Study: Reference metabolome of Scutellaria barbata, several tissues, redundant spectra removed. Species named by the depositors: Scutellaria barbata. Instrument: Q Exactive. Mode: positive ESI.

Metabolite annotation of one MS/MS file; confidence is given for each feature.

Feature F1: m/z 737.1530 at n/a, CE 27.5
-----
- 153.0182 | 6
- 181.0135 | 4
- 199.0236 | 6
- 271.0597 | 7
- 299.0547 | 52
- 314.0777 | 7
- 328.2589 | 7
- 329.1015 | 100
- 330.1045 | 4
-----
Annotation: No annotation.

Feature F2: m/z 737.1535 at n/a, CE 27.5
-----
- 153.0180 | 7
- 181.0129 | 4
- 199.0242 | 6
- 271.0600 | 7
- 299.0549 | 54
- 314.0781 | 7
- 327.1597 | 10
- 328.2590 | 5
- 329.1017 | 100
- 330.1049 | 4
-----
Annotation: No annotation.

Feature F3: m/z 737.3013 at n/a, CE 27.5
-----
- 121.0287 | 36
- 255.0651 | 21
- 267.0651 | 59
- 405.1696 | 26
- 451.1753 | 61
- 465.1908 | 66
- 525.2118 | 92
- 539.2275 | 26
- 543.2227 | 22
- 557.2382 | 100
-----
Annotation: Ion C36H49O16+, likely [M+H]+ of C36H48O16; structure open.
Fragment ions: 121.0287 C7H5O2+; 255.0651 C15H11O4+; 267.0651 C16H11O4+; 405.1696 C25H25O5+; 451.1753 C26H27O7+; 465.1908 C27H29O7+; 525.2118 C29H33O9+; 539.2275 C30H35O9+; 543.2227 C29H35O10+; 557.2382 C30H37O10+

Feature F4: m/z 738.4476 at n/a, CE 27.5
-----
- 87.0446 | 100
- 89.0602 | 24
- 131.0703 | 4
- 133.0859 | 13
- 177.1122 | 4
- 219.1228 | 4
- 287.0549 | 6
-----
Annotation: Ion C32H68NO17+, likely [M+NH4]+ of C32H64O17; structure open. Class: Organooxygen compounds.
Candidates for C32H64O17 [M+NH4]+, with the chance of each: CC(=O)OCCOCCOCCOCCOCCOCCOCCOCCOCCOCCOCCOCCOCCOCCOCCO, p=44%; none of these, p=56%
Fragment ions: 87.0446 C4H7O2+; 89.0602 C4H9O2+; 131.0703 C6H11O3+; 133.0859 C6H13O3+; 177.1122 C8H17O4+; 287.0549 C15H11O6+

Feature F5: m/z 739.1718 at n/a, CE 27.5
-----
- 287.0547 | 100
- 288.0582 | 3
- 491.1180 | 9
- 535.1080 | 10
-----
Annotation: Ion formula probably C32H35O20+.
Fragment ions: 287.0547 C15H11O6+; 491.1180 C23H23O12+; 535.1080 C24H23O14+

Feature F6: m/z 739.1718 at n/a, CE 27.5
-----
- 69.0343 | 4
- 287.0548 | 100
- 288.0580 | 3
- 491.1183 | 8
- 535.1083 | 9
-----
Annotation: Ion formula probably C32H35O20+.
Fragment ions: 287.0548 C15H11O6+; 491.1183 C23H23O12+; 535.1083 C24H23O14+

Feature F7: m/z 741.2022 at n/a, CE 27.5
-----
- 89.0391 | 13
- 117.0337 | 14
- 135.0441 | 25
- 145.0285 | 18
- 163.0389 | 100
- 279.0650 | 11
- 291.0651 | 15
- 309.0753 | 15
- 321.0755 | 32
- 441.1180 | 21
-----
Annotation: Ion C36H37O17+, likely [M+H]+ of C36H36O17; structure open. Class: Flavonoids.
Fragment ions: 89.0391 C7H5+; 117.0337 C8H5O+; 135.0441 C8H7O2+; 145.0285 C9H5O2+; 163.0389 C9H7O3+; 279.0650 C17H11O4+; 291.0651 C18H11O4+; 309.0753 C18H13O5+; 321.0755 C19H13O5+; 441.1180 C23H21O9+

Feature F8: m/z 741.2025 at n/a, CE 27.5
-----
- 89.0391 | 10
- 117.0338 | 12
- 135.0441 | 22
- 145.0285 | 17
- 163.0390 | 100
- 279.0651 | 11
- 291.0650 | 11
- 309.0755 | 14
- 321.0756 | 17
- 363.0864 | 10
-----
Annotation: Ion C36H37O17+, likely [M+H]+ of C36H36O17; structure open. Class: Flavonoids.
Fragment ions: 89.0391 C7H5+; 117.0338 C8H5O+; 135.0441 C8H7O2+; 145.0285 C9H5O2+; 163.0390 C9H7O3+; 279.0651 C17H11O4+; 291.0650 C18H11O4+; 309.0755 C18H13O5+; 321.0756 C19H13O5+; 363.0864 C21H15O6+
